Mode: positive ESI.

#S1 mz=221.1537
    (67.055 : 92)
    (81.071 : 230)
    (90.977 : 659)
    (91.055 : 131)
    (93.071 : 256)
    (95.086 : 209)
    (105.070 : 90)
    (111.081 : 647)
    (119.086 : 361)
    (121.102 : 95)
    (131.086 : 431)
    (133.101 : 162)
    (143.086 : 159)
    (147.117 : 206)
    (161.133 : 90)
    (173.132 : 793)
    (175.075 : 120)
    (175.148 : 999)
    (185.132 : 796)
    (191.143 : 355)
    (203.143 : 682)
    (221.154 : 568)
Ion formula C14H21O2+; adduct and structure open. Elutes at 2.1 min.
Peak assignments: 221.154 precursor; 203.143 C14H19O+ (H2O lost); 191.143 C13H19O+ (CH2O lost); 185.132 C14H17+ (2 H2O lost); 175.148 C13H19+ (CH2O2 lost); 173.132 C13H17+ (CH4O2 lost); 161.133 C12H17+ (C2H4O2 lost); 147.117 C11H15+ (C3H6O2 lost); 143.086 C11H11+ (C3H10O2 lost); 133.101 C10H13+ (C4H8O2 lost); 131.086 C10H11+ (C4H10O2 lost); 121.102 C9H13+ (C5H8O2 lost); 119.086 C9H11+ (C5H10O2 lost); 111.081 C7H11O+ (C7H10O lost); 105.070 C8H9+ (C6H12O2 lost); 95.086 C7H11+ (C7H10O2 lost); 93.071 C7H9+ (C7H12O2 lost); 91.055 C7H7+ (C7H14O2 lost); 81.071 C6H9+ (C8H12O2 lost); 67.055 C5H7+ (C9H14O2 lost)

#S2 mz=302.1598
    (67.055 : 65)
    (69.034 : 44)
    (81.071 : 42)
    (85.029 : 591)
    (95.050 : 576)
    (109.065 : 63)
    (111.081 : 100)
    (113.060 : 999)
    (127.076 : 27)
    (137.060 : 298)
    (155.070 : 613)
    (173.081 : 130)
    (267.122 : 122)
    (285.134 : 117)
Ion C14H24NO6+, likely [M+NH4]+ of C14H20O6; structure open. Elutes at 2.1 min.
Structure candidates for C14H20O6 [M+NH4]+, most likely first: 10-epi-colletodiol, CC1CC=CC(=O)OC(C)CC(O)C(O)C=CC(=O)O1, p=0.21; Clonostachydiol, CC1CCC(O)C=CC(=O)OC(C)C(O)C=CC(=O)O1, p=0.05; not listed, p=0.74
Peak assignments: 285.134 C14H21O6+ (NH3 lost); 267.122 C14H19O5+ (H2O + NH3 lost); 173.081 C8H13O4+ (C6H11NO2 lost); 155.070 C8H11O3+ (C6H13NO3 lost); 137.060 C8H9O2+ (C6H15NO4 lost); 113.060 C6H9O2+ (C8H15NO4 lost); 111.081 C7H11O+ (C7H13NO5 lost); 109.065 C7H9O+ (C7H15NO5 lost); 95.050 C6H7O+; 85.029 C4H5O2+; 81.071 C6H9+; 69.034 C4H5O+; 67.055 C5H7+

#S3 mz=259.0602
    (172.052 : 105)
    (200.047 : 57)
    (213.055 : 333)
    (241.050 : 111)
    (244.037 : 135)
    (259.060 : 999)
Ion formula C14H11O5+; adduct and structure open. Elutes at 2.0 min.
Peak assignments: 259.060 precursor; 244.037 C13H8O5+•; 241.050 C14H9O4+ (H2O lost); 213.055 C13H9O3+ (CH2O2 lost); 200.047 C12H8O3+•; 172.052 C11H8O2+•

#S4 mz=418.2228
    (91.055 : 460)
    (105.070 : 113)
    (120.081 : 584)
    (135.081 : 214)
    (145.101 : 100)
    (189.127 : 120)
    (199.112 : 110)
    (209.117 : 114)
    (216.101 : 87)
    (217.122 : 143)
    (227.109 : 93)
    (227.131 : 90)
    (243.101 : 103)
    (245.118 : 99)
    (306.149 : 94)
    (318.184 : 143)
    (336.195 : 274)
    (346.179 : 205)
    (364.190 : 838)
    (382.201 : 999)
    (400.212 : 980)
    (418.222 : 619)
Ion formula C23H32NO6+; adduct and structure open. Elutes at 2.0 min.
Peak assignments: 418.222 precursor; 400.212 C23H30NO5+ (H2O lost); 382.201 C23H28NO4+ (2 H2O lost); 364.190 C23H26NO3+ (3 H2O lost); 346.179 C23H24NO2+ (H8O4 lost); 336.195 C22H26NO2+ (CH6O4 lost); 318.184 C22H24NO+ (CH8O5 lost); 306.149 C20H20NO2+ (C3H12O4 lost); 245.118 C15H17O3+ (C8H15NO3 lost); 243.101 C15H15O3+ (C8H17NO3 lost); 217.122 C14H17O2+; 216.101 C13H14NO2+; 209.117 C12H17O3+; 199.112 C14H15O+; 189.127 C13H17O+; 145.101 C11H13+; 135.081 C9H11O+; 120.081 C8H10N+; 105.070 C8H9+; 91.055 C7H7+

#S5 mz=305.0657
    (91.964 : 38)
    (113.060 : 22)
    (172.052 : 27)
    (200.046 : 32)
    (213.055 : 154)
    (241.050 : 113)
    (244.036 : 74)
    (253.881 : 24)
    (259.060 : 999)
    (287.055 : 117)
Ion C15H13O7+, likely [M+H]+ of C15H12O7; structure open. Elutes at 2.0 min.
Peak assignments: 287.055 C15H11O6+ (H2O lost); 259.060 C14H11O5+ (CH2O2 lost); 241.050 C14H9O4+ (CH2O2 + H2O lost); 213.055 C13H9O3+ (C2H4O4 lost)

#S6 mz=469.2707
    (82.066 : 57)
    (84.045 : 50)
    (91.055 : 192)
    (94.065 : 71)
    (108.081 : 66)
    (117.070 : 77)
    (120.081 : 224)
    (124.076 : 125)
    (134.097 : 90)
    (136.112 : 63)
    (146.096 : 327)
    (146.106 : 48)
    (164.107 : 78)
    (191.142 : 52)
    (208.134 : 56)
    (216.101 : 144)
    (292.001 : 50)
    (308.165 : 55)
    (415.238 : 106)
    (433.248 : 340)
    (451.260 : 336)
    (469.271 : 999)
Ion formula C27H37N2O5+; adduct and structure open. Elutes at 2.1 min.
Peak assignments: 469.271 precursor; 451.260 C27H35N2O4+ (H2O lost); 433.248 C27H33N2O3+ (2 H2O lost); 415.238 C27H31N2O2+ (3 H2O lost); 308.165 C20H22NO2+ (C7H15NO3 lost); 216.101 C13H14NO2+; 208.134 C12H18NO2+; 164.107 C10H14NO+; 146.096 C10H12N+; 136.112 C9H14N+; 134.097 C9H12N+; 124.076 C7H10NO+; 120.081 C8H10N+; 117.070 C9H9+; 108.081 C7H10N+; 94.065 C6H8N+; 91.055 C7H7+; 84.045 C4H6NO+; 82.066 C5H8N+

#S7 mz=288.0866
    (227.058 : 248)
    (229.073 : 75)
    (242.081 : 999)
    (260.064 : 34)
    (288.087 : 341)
Ion C15H14NO5+, likely [M+H]+ of C15H13NO5; structure open. Elutes at 2.1 min.
Structure candidates for C15H13NO5 [M+H]+, most likely first: COc1ccc(OC)c(-c2cc3[nH]c(C(=O)O)cc3o2)c1, p=0.05; Phochrodine D, COc1cc(C(=O)O)c2c(c1O)OCc1ccc(C)nc1-2, p=0.05; not listed, p=0.90
Peak assignments: 288.087 precursor; 242.081 C14H12NO3+ (CH2O2 lost); 227.058 C13H9NO3+•

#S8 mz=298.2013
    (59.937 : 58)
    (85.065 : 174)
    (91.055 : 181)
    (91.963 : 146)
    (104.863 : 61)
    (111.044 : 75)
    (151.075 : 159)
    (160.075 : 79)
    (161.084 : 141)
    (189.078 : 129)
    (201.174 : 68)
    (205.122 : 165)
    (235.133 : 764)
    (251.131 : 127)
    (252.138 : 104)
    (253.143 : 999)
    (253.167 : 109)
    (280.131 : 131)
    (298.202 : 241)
Ion formula C16H28NO4+; adduct and structure open. Elutes at 2.0 min.
Peak assignments: 298.202 precursor; 253.167 C14H23NO3+•; 253.143 C14H21O4+ (C2H7N lost); 252.138 C14H20O4+•; 235.133 C14H19O3+ (C2H9NO lost); 205.122 C13H17O2+ (C3H11NO2 lost); 161.084 C10H11NO+•; 160.075 C10H10NO+ (C6H18O3 lost); 151.075 C9H11O2+ (C7H17NO2 lost); 111.044 C6H7O2+ (C10H21NO2 lost); 91.055 C7H7+; 85.065 C5H9O+

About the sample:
Organism: Solanum tuberosum
MS platform: Orbitrap
Extract: methanol with 1% acetic acid
Material: tuber skin (periderm)
Tags: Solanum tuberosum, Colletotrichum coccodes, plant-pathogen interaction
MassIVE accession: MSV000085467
